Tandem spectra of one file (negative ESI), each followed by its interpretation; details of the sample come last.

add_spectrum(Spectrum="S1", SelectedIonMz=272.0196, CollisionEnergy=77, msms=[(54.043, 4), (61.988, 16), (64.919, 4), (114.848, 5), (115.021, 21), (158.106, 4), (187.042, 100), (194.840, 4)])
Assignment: No annotation. It comes off at 4.5 min.

add_spectrum(Spectrum="S2", SelectedIonMz=134.0473, Charge="1-", CollisionEnergy=77, msms=[(65.015, 3, "C3HN2- (loss of C2H3N3)"), (92.025, 3, "C4H2N3- (loss of CH2N2)"), (99.926, 1), (107.036, 12, "C4H3N4- (loss of HCN)"), (114.025, 1), (115.021, 1), (134.047, 100, "C5H4N5- (precursor)")])
Assignment: C5H5N5, seen as [M-H]-; assigned to Adenine, Nc1nc[nH]c2ncnc1-2. It comes off at 4.5 min.
Ranked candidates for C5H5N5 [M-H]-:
Adenine, Nc1nc[nH]c2ncnc1-2: 0.93
not listed: 0.07

add_spectrum(Spectrum="S3", SelectedIonMz=221.0124, Charge="1-", CollisionEnergy=77, msms=[(71.014, 2), (76.970, 58, "CHO2S-"), (94.981, 9, "CH3O3S-"), (130.981, 10, "C4H3O3S- (loss of C3H6O3)"), (148.991, 100, "C4H5O4S- (loss of C3H4O2)"), (221.012, 78, "C7H9O6S- (precursor)")])
Assignment: Best formula C7H10O6S as [M-H]-; not identified further. It comes off at 4.5 min.

add_spectrum(Spectrum="S4", SelectedIonMz=115.0037, Charge="1-", CollisionEnergy=77, msms=[(41.003, 14, "C2HO- (loss of C2H2O3)"), (43.000, 2), (43.019, 9, "C2H3O- (loss of C2O3)"), (44.998, 10, "CHO2- (loss of C3H2O2)"), (71.014, 100, "C3H3O2- (loss of CO2)"), (87.009, 3), (115.004, 44, "C4H3O4- (precursor)")])
Assignment: Likely formula C4H4O4 ([M-H]-, ion C4H3O4-). It comes off at 4.5 min.
Ranked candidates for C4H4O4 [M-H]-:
Fumaric acid, O=C(O)C=CC(=O)O: 0.30
2-formyl-3-hydroxyprop-2-enoic acid, O=CC(=CO)C(=O)O: 0.03
O=CC=C(O)C(=O)O (in silico): 0.03
not listed: 0.64

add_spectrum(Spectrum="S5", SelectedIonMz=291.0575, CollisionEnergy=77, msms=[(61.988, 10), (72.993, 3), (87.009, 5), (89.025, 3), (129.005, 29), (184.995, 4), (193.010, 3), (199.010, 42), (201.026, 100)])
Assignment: No annotation. It comes off at 4.5 min.

add_spectrum(Spectrum="S6", SelectedIonMz=101.0244, Charge="1-", CollisionEnergy=77, msms=[(41.999, 2), (47.996, 2), (55.019, 6, "C3H3O- (loss of CH2O2)"), (57.035, 53, "C3H5O- (loss of CO2)"), (64.066, 2), (71.014, 4, "C3H3O2- (loss of CH2O)"), (73.030, 6, "C3H5O2- (loss of CO)"), (83.014, 3, "C4H3O2- (loss of H2O)"), (91.054, 2), (101.025, 100, "C4H5O3- (precursor)")])
Assignment: The ion is C4H5O3-. It comes off at 4.5 min.

add_spectrum(Spectrum="S7", SelectedIonMz=89.0244, Charge="1-", CollisionEnergy=77, msms=[(41.003, 4, "C2HO- (loss of CH4O2)"), (43.019, 22, "C2H3O- (loss of CH2O2)"), (71.014, 1, "C3H3O2- (loss of H2O)"), (87.009, 1), (89.024, 100, "C3H5O3- (precursor)")])
Assignment: The ion is C3H5O3-. It comes off at 4.6 min.

add_spectrum(Spectrum="S8", SelectedIonMz=87.0088, Charge="1-", CollisionEnergy=77, msms=[(41.003, 6, "C2HO- (loss of CH2O2)"), (41.998, 2), (43.019, 2, "C2H3O- (loss of CO2)"), (51.067, 2), (59.014, 6, "C2H3O2- (loss of CO)"), (76.891, 2), (87.009, 100, "C3H3O3- (precursor)")])
Assignment: The ion is C3H3O3-. It comes off at 4.6 min.

add_spectrum(Spectrum="S9", SelectedIonMz=122.9758, Charge="1-", CollisionEnergy=77, msms=[(40.002, 2), (52.994, 2), (59.014, 2), (64.970, 3), (78.918, 2), (79.957, 100), (94.981, 40, "CH3O3S- (loss of CO)"), (113.073, 3), (122.976, 98, "C2H3O4S- (precursor)")])
Assignment: Likely formula C2H4O4S ([M-H]-, ion C2H3O4S-). It comes off at 4.6 min.
Ranked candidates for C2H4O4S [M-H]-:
Sulfoacetaldehyde, O=CCS(=O)(=O)O: 0.48
oxirane-2-sulfonic acid, O=S(=O)(O)C1CO1: 0.04
not listed: 0.48

add_spectrum(Spectrum="S10", SelectedIonMz=155.0099, Charge="1-", CollisionEnergy=77, msms=[(41.999, 12, "CNO-"), (59.014, 77, "C2H3O2- (loss of C3N2O2)"), (61.988, 5), (62.946, 4), (74.025, 16), (111.020, 100, "C4H3N2O2- (loss of CO2)"), (111.057, 6)])
Assignment: Likely formula C5H4N2O4 ([M-H]-, ion C5H3N2O4-). It comes off at 4.6 min.
Ranked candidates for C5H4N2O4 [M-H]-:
Orotic acid, O=C(O)c1cc(O)nc(O)n1: 0.49
not listed: 0.51

add_spectrum(Spectrum="S11", SelectedIonMz=141.0170, Charge="1-", CollisionEnergy=77, msms=[(59.014, 100, "C2H3O2- (loss of C2H3NaO2)")])
Assignment: Likely formula C4H8O4 ([M+Na-2H]-, ion C4H6NaO4-). This ion alone may not settle the call. It comes off at 4.6 min.

add_spectrum(Spectrum="S12", SelectedIonMz=134.0473, Charge="1-", CollisionEnergy=77, msms=[(41.015, 1), (65.015, 3, "C3HN2- (loss of C2H3N3)"), (92.025, 3, "C4H2N3- (loss of CH2N2)"), (107.036, 11, "C4H3N4- (loss of HCN)"), (134.047, 100, "C5H4N5- (precursor)")])
Assignment: C5H5N5, seen as [M-H]-; assigned to Adenine, Nc1nc[nH]c2ncnc1-2. It comes off at 4.6 min.
Ranked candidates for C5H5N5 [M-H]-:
Adenine, Nc1nc[nH]c2ncnc1-2: 0.95
not listed: 0.05

add_spectrum(Spectrum="S13", SelectedIonMz=89.0244, Charge="1-", CollisionEnergy=77, msms=[(41.003, 4, "C2HO- (loss of CH4O2)"), (43.019, 21, "C2H3O- (loss of CH2O2)"), (71.014, 1, "C3H3O2- (loss of H2O)"), (87.009, 1), (89.024, 100, "C3H5O3- (precursor)")])
Assignment: The ion is C3H5O3-. It comes off at 4.6 min.

add_spectrum(Spectrum="S14", SelectedIonMz=87.0088, Charge="1-", CollisionEnergy=77, msms=[(40.007, 2), (41.003, 9, "C2HO- (loss of CH2O2)"), (41.999, 3), (43.019, 4, "C2H3O- (loss of CO2)"), (59.014, 4, "C2H3O2- (loss of CO)"), (73.095, 2), (87.009, 100, "C3H3O3- (precursor)")])
Assignment: The ion is C3H3O3-. It comes off at 4.6 min.

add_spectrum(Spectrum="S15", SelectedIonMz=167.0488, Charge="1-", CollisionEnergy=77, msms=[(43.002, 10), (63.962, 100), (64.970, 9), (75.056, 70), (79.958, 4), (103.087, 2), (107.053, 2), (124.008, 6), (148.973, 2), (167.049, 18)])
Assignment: Not annotated. It comes off at 4.6 min.

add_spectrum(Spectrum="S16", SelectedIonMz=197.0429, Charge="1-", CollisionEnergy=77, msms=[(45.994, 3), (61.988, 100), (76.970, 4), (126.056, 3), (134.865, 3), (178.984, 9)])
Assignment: No annotation. It comes off at 4.7 min.

add_spectrum(Spectrum="S17", SelectedIonMz=141.0170, Charge="1-", CollisionEnergy=77, msms=[(59.014, 100, "C2H3O2- (loss of C2H3NaO2)")])
Assignment: Likely formula C4H8O4 ([M+Na-2H]-, ion C4H6NaO4-). This ion alone may not settle the call. It comes off at 4.7 min.

add_spectrum(Spectrum="S18", SelectedIonMz=134.0473, Charge="1-", CollisionEnergy=77, msms=[(65.015, 2, "C3HN2- (loss of C2H3N3)"), (68.025, 1), (92.025, 3, "C4H2N3- (loss of CH2N2)"), (107.036, 12, "C4H3N4- (loss of HCN)"), (134.047, 100, "C5H4N5- (precursor)")])
Assignment: C5H5N5, seen as [M-H]-; assigned to Adenine, Nc1nc[nH]c2ncnc1-2. It comes off at 4.7 min.
Ranked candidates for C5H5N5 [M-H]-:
Adenine, Nc1nc[nH]c2ncnc1-2: 0.95
not listed: 0.05

add_spectrum(Spectrum="S19", SelectedIonMz=221.0124, Charge="1-", CollisionEnergy=77, msms=[(59.014, 21, "C2H3O2-"), (61.988, 8), (76.036, 2), (76.970, 25, "CHO2S-"), (84.888, 2), (94.981, 5, "CH3O3S-"), (123.902, 3), (148.991, 47, "C4H5O4S- (loss of C3H4O2)"), (151.171, 2), (178.985, 5), (221.012, 100, "C7H9O6S- (precursor)")])
Assignment: Formula only (level 4): ion C7H9O6S-; adduct uncertain. It comes off at 4.7 min.

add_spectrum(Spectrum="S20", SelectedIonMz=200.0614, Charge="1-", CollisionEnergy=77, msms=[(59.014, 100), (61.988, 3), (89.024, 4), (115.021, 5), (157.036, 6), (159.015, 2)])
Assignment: Not annotated. It comes off at 4.7 min.

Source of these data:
Organism: Mus musculus
Acquired on: Thermo orbitrap exploris 240
Run details: time: 24 h; material: differentiated brown adipocytes; treatment: 13C-labelled BCAA (Leu, Ile, Val) tracer; genotype: control (empty vector); chromatography: HILIC; ACQUITY UPLC BEH Amide (100 × 2.1mm, 1.7um); Cell
Dataset: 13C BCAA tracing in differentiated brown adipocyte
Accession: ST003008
